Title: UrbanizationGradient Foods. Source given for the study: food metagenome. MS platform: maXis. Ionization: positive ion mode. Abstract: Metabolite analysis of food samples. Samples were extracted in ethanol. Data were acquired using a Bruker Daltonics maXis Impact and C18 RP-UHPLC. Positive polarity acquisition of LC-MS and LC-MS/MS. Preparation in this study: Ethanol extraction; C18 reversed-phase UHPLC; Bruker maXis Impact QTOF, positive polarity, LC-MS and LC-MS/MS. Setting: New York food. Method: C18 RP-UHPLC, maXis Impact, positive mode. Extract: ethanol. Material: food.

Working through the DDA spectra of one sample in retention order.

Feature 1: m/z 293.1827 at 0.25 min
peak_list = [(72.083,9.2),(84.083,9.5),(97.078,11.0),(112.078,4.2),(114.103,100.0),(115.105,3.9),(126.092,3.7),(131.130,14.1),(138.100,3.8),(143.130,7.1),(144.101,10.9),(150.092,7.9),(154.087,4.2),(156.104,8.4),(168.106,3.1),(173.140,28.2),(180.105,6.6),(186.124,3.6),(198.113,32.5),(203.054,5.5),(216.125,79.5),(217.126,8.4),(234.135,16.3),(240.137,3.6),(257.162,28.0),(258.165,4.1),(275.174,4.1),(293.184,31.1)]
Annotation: Ion C11H25N4O5+, likely [M+H]+ of C11H24N4O5; structure open.
Ranked candidates for C11H24N4O5 [M+H]+: NC(N)=NCCCCNCC(=O)C(O)C(O)C(O)CO (in silico) 6% | NC(N)=NCCCCNC(C=O)C(O)C(O)C(O)CO (in silico) 5% | other 89%
Assigned peaks: 114.103: C5H12N3+ | 131.130: C5H15N4+ | 143.130: C6H15N4+ | 150.092: C9H12NO+ | 154.087: C8H12NO2+ | 156.104: C8H14NO2+ | 173.140: C7H17N4O+ | 198.113: C10H16NO3+ (loss of CH9N3O2) | 216.125: C10H18NO4+ (loss of CH7N3O) | 234.135: C10H20NO5+ (loss of CH5N3) | 257.162: C11H21N4O3+ (loss of 2 H2O) | 275.174: C11H23N4O4+ (loss of H2O) | 293.184: C11H25N4O5+ (precursor)

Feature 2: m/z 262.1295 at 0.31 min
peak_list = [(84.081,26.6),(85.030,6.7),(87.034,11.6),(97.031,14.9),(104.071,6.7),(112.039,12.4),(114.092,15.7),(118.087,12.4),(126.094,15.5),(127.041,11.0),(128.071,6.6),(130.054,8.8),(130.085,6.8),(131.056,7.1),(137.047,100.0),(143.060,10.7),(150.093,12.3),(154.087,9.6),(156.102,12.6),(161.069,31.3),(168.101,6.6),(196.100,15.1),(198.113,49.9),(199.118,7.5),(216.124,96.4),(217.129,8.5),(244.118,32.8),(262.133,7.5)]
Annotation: The ion is C11H20NO6+. Another ion of the same compound would help confirm this.
Assigned peaks: 84.081: C5H10N+ | 85.030: C4H5O2+ | 104.071: C4H10NO2+ | 112.039: C5H6NO2+ | 114.092: C6H12NO+ | 118.087: C5H12NO2+ | 128.071: C6H10NO2+ | 137.047: C7H7NO2+• | 150.093: C9H12NO+ | 154.087: C8H12NO2+ | 198.113: C10H16NO3+ (loss of CH2O2 + H2O) | 216.124: C10H18NO4+ (loss of CH2O2) | 262.133: C11H20NO6+ (precursor)

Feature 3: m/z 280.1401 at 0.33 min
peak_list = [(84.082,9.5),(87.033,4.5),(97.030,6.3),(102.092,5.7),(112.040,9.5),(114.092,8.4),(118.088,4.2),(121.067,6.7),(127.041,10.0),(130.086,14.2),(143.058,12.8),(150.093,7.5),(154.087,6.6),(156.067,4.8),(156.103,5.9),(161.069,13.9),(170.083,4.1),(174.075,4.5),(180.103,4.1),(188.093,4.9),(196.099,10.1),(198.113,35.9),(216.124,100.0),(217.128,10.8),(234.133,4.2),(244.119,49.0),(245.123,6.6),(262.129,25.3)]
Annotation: Ion C11H22NO7+, likely [M+H]+ of C11H21NO7; structure open. Class: Carboxylic acids and derivatives.
Ranked candidates for C11H21NO7 [M+H]+: CC(C)C(NCC(=O)C(O)C(O)C(O)CO)C(=O)O 22% | N-(1-Deoxy-1-fructosyl)valine, CC(C)C(NCC1(O)OC(CO)C(O)C1O)C(=O)O 20% | N-(1-deoxy-fructopyranos-1-yl)-valine betaine, CC(C)C(NCC1(O)OCC(O)C(O)C1O)C(=O)O 19% | CC(C)C(NC(C=O)C(O)C(O)C(O)CO)C(=O)O 8% | other 31%
Assigned peaks: 84.082: C5H10N+ | 102.092: C5H12NO+ | 112.040: C5H6NO2+ | 114.092: C6H12NO+ | 118.088: C5H12NO2+ | 121.067: C8H9O+ | 127.041: C6H7O3+ | 130.086: C6H12NO2+ | 150.093: C9H12NO+ | 154.087: C8H12NO2+ | 156.103: C8H14NO2+ | 170.083: C8H12NO3+ | 180.103: C10H14NO2+ | 188.093: C8H14NO4+ (loss of C3H8O3) | 196.099: C10H14NO3+ (loss of CH8O4) | 198.113: C10H16NO3+ (loss of CH6O4) | 216.124: C10H18NO4+ (loss of CH2O2 + H2O) | 244.119: C11H18NO5+ (loss of 2 H2O) | 262.129: C11H20NO6+ (loss of H2O)

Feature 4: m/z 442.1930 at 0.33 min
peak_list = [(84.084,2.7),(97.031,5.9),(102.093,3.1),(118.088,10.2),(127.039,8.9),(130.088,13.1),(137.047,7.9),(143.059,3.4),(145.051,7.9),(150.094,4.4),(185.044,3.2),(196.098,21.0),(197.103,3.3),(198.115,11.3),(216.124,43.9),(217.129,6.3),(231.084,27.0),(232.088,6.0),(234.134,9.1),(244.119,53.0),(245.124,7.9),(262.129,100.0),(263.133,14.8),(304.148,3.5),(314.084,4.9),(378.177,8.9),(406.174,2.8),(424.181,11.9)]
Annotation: Ion C17H32NO12+, likely [M+H]+ of C17H31NO12; structure open.
Assigned peaks: 118.088: C5H12NO2+ | 127.039: C6H7O3+ | 130.088: C6H12NO2+ | 145.051: C6H9O4+ | 196.098: C10H14NO3+ | 198.115: C10H16NO3+ | 216.124: C10H18NO4+ | 234.134: C10H20NO5+ | 244.119: C11H18NO5+ | 262.129: C11H20NO6+ | 378.177: C16H28NO9+ (loss of CH2O2 + H2O)

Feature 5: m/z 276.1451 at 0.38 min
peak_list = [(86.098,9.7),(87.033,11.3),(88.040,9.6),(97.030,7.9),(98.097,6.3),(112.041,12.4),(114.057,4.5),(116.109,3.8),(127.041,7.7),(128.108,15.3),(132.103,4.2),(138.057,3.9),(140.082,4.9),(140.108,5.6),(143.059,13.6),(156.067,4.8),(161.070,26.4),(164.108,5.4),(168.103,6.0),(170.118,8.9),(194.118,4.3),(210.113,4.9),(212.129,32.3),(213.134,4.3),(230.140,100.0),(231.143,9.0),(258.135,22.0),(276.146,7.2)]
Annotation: The ion is C12H22NO6+. Class: Carboxylic acids and derivatives.
Assigned peaks: 86.098: C5H12N+ | 88.040: C3H6NO2+ | 98.097: C6H12N+ | 112.041: C5H6NO2+ | 127.041: C6H7O3+ | 128.108: C7H14NO+ | 132.103: C6H14NO2+ | 140.108: C8H14NO+ | 156.067: C7H10NO3+ | 164.108: C10H14NO+ | 168.103: C9H14NO2+ | 170.118: C9H16NO2+ | 210.113: C11H16NO3+ (loss of CH6O3) | 212.129: C11H18NO3+ (loss of CH2O2 + H2O) | 230.140: C11H20NO4+ (loss of CH2O2) | 258.135: C12H20NO5+ (loss of H2O) | 276.146: C12H22NO6+ (precursor)

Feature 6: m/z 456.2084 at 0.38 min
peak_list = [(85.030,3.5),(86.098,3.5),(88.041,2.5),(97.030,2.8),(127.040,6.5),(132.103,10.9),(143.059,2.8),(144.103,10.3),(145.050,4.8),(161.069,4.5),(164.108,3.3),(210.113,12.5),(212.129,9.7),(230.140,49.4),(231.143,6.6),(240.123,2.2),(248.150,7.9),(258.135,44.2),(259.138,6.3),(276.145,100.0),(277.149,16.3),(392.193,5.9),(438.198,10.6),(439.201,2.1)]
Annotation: Ion C18H34NO12+, likely [M+H]+ of C18H33NO12; structure open.
Ranked candidates for C18H33NO12 [M+H]+: CC(C)CC(NCC1(O)OCC(O)C(OC2OC(CO)C(O)C(O)C2O)C1O)C(=O)O 23% | CC(C)CC(NCC1(O)OC(CO)C(OC2OC(CO)C(O)C(O)C2O)C1O)C(=O)O 13% | other 64%
Assigned peaks: 127.040: C6H7O3+ | 132.103: C6H14NO2+ | 144.103: C7H14NO2+ | 145.050: C6H9O4+ | 210.113: C11H16NO3+ | 212.129: C11H18NO3+ | 230.140: C11H20NO4+ | 248.150: C11H22NO5+ | 258.135: C12H20NO5+ | 276.145: C12H22NO6+ | 392.193: C17H30NO9+ (loss of CH2O2 + H2O) | 438.198: C18H32NO11+ (loss of H2O)

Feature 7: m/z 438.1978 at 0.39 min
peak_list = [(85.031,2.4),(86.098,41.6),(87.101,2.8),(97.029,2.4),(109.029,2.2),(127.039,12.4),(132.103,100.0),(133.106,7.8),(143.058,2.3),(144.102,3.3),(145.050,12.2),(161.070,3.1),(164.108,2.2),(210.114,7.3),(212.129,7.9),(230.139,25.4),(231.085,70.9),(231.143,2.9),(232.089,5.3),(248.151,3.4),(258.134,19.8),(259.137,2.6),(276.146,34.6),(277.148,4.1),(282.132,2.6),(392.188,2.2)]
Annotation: The ion is C18H32NO11+.
Ranked candidates for C18H33NO12 [M+H-H2O]+: CC(C)CC(NCC1(O)OC(CO)C(OC2OC(CO)C(O)C(O)C2O)C1O)C(=O)O 10% | CC(C)CC(NCC1(O)OCC(O)C(OC2OC(CO)C(O)C(O)C2O)C1O)C(=O)O 4% | other 86%
Assigned peaks: 86.098: C5H12N+ | 132.103: C6H14NO2+ | 210.114: C11H16NO3+ | 212.129: C11H18NO3+ | 230.139: C11H20NO4+ | 276.146: C12H22NO6+

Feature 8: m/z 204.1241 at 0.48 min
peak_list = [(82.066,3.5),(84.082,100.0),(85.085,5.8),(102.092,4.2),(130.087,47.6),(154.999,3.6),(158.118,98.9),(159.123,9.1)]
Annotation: The ion is C9H18NO4+. Class: Carboxylic acids and derivatives.
Assigned peaks: 84.082: C5H10N+ | 102.092: C5H12NO+ | 130.087: C6H12NO2+ (loss of C3H6O2) | 158.118: C8H16NO2+ (loss of CH2O2)

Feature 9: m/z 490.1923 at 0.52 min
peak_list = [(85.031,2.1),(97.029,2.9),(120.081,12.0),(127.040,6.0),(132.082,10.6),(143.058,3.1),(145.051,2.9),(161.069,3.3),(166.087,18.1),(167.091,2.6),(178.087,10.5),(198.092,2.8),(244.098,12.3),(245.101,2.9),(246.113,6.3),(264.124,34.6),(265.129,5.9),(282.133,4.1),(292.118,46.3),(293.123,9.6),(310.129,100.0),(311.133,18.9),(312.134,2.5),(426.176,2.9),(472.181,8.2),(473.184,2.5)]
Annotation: Ion C21H32NO12+, likely [M+H]+ of C21H31NO12; structure open. Class: Carboxylic acids and derivatives.
Ranked candidates for C21H31NO12 [M+H]+: O=C(O)C(Cc1ccccc1)NCC1(O)OCC(O)C(OC2OC(CO)C(O)C(O)C2O)C1O 24% | O=C(O)C(Cc1ccccc1)NCC1(O)OC(CO)C(OC2OC(CO)C(O)C(O)C2O)C1O (in silico) 6% | other 70%
Assigned peaks: 120.081: C8H10N+ | 127.040: C6H7O3+ | 132.082: C9H10N+ | 166.087: C9H12NO2+ | 178.087: C10H12NO2+ | 244.098: C14H14NO3+ | 264.124: C14H18NO4+ | 292.118: C15H18NO5+ | 310.129: C15H20NO6+

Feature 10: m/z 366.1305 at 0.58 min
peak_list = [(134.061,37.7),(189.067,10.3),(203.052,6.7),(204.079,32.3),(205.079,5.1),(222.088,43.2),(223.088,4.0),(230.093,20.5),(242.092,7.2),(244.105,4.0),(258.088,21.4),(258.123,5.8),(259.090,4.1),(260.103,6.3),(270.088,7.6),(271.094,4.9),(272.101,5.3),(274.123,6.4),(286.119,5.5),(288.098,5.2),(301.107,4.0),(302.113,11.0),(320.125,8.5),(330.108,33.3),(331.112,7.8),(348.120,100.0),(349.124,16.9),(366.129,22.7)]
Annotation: The ion is C16H20N3O7+.
Assigned peaks: 134.061: C8H8NO+ | 189.067: C10H9N2O2+ | 222.088: C10H12N3O3+ | 230.093: C9H14N2O5+• | 258.088: C13H12N3O3+ | 260.103: C13H14N3O3+ | 270.088: C14H12N3O3+ (loss of C2H8O4) | 271.094: C11H15N2O6+ (loss of C5H5NO) | 302.113: C12H18N2O7+• | 320.125: C15H18N3O5+ (loss of CH2O2) | 348.120: C16H18N3O6+ (loss of H2O) | 366.129: C16H20N3O7+ (precursor)

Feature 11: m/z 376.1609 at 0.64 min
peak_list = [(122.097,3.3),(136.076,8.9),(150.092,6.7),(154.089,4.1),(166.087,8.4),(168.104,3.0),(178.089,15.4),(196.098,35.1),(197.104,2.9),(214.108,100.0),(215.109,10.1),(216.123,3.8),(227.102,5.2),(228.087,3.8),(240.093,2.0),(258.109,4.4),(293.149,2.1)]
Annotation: Ion C16H26NO9+, likely [M+H]+ of C16H25NO9; structure open.
Assigned peaks: 136.076: C8H10NO+ | 150.092: C9H12NO+ | 166.087: C9H12NO2+ | 178.089: C10H12NO2+ | 196.098: C10H14NO3+ | 214.108: C10H16NO4+

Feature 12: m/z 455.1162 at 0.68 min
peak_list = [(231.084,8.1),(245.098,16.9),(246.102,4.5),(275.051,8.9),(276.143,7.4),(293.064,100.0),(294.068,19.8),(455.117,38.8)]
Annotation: Ion C18H24NaO12+, likely [M+Na]+ of C18H24O12; structure open.
Ranked candidates for C18H24O12 [M+Na]+: Griselinoside, COC(=O)C1=COC(OC2OC(CO)C(O)C(O)C2O)C2C(C(=O)OC)CC(=O)C12 24% | Asperulosidic acid, CC(=O)OCC1=CC(O)C2C(C(=O)O)=COC(OC3OC(CO)C(O)C(O)C3O)C12 8% | other 68%
Assigned peaks: 245.098: C18H13O+ | 293.064: C12H14NaO7+ | 455.117: C18H24NaO12+ (precursor)

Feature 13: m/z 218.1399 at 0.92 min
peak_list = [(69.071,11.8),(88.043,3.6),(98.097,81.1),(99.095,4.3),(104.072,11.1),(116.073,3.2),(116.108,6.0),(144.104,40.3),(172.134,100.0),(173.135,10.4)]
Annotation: The ion is C10H20NO4+. Class: Carboxylic acids and derivatives.
Assigned peaks: 69.071: C5H9+ | 98.097: C6H12N+ | 104.072: C4H10NO2+ | 116.108: C6H14NO+ | 144.104: C7H14NO2+ (loss of C3H6O2) | 172.134: C9H18NO2+ (loss of CH2O2)

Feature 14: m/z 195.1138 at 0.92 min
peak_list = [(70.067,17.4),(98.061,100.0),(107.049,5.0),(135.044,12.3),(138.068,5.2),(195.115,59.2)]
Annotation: The ion is C10H15N2O2+.
Assigned peaks: 98.061: C5H8NO+ (loss of C5H7NO) | 107.049: C7H7O+ (loss of C3H8N2O) | 135.044: C8H7O2+ (loss of C2H8N2) | 195.115: C10H15N2O2+ (precursor)

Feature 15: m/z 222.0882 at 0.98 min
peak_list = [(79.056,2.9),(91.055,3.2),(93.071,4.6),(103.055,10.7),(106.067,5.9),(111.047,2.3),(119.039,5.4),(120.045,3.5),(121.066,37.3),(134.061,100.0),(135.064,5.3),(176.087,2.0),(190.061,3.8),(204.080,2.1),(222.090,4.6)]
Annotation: Ion C10H12N3O3+, likely [M+H]+ of C10H11N3O3; structure open.
Assigned peaks: 93.071: C7H9+ | 103.055: C8H7+ | 106.067: C7H8N+ | 121.066: C8H9O+ | 134.061: C8H8NO+ (loss of C2H4N2O2) | 222.090: C10H12N3O3+ (precursor)

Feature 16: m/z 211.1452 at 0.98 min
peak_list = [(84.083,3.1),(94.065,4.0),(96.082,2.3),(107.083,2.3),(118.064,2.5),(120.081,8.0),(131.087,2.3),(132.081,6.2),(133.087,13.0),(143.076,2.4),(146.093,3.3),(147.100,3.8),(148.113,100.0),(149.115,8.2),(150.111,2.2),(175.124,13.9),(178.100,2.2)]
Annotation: Ion C11H19N2O2+, likely [M+H]+ of C11H18N2O2; structure open.
Assigned peaks: 94.065: C6H8N+ | 120.081: C8H10N+ (loss of C3H9NO2) | 132.081: C9H10N+ (loss of C2H9NO2) | 148.113: C10H14N+ (loss of CH5NO2) | 175.124: C11H15N2+ (loss of 2 H2O)

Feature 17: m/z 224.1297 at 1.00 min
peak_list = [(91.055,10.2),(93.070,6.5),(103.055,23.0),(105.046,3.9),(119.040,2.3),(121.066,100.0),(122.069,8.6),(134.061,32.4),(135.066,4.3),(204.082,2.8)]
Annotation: The ion is C12H18NO3+.
Assigned peaks: 91.055: C7H7+ | 93.070: C7H9+ | 103.055: C8H7+ | 121.066: C8H9O+ | 134.061: C8H8NO+ (loss of C4H10O2)

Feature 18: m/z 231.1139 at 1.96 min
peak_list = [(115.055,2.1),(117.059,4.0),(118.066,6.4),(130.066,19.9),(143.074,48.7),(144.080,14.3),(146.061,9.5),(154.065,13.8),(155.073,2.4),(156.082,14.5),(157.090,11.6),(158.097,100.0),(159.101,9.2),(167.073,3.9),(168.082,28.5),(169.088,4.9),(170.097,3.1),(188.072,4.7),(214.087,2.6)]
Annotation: Level 2: Tetrahydroharman-3-carboxylic acid | C13H14N2O2 | [M+H]+ | CC1NC(C(=O)O)Cc2c1[nH]c1ccccc21. (Alkaloids and derivatives / Harmala alkaloids).
Assigned peaks: 118.066: C8H8N+ | 130.066: C9H8N+ indolylmethyl (quinolinium) | 143.074: C10H9N+• | 146.061: C9H8NO+ (loss of C4H7NO) | 154.065: C11H8N+ (loss of C2H7NO2) | 156.082: C11H10N+ (loss of C2H5NO2) | 157.090: C11H11N+• | 158.097: C11H12N+ (loss of C2H3NO2) | 168.082: C12H10N+ (loss of CH5NO2) | 170.097: C12H12N+ (loss of CH3NO2) | 188.072: C11H10NO2+ (loss of C2H5N) | 214.087: C13H12NO2+ (loss of NH3)

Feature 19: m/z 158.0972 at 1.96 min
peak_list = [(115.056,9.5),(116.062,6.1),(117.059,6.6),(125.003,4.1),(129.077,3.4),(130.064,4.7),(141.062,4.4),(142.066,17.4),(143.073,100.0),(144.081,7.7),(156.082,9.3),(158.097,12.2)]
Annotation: The ion is C11H12N+. Possibly formed in the source.
Assigned peaks: 115.056: C9H7+ (loss of C2H5N) | 142.066: C10H8N+ (loss of CH4) | 143.073: C10H9N+• | 158.097: C11H12N+ (precursor)

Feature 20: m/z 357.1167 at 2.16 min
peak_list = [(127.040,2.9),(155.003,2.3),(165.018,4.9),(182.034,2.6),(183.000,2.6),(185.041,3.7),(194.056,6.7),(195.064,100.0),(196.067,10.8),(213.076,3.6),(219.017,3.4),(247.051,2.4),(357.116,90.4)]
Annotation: Ion C14H22NaO9+, likely [M+Na]+ of C14H22O9; structure open.
Assigned peaks: 165.018: C6H6NaO4+ | 195.064: C8H12NaO4+ | 357.116: C14H22NaO9+ (precursor)

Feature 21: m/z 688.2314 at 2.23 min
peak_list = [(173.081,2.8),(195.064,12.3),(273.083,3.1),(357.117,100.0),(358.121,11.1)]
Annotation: No annotation.

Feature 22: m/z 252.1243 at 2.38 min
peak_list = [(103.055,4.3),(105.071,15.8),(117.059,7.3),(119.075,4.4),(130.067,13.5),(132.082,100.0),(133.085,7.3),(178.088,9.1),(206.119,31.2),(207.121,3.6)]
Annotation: Ion C13H18NO4+, likely [M+H]+ of C13H17NO4; structure open. Class: Carboxylic acids and derivatives.
Ranked candidates for C13H17NO4 [M+H]+: 2-[(2-ethoxy-2-oxoethyl)amino]-3-phenylpropanoic acid, CCOC(=O)CNC(Cc1ccccc1)C(=O)O 21% | other 79%
Assigned peaks: 103.055: C8H7+ | 105.071: C8H9+ | 130.067: C9H8N+ | 132.082: C9H10N+ | 178.088: C10H12NO2+ (loss of C3H6O2) | 206.119: C12H16NO2+ (loss of CH2O2)
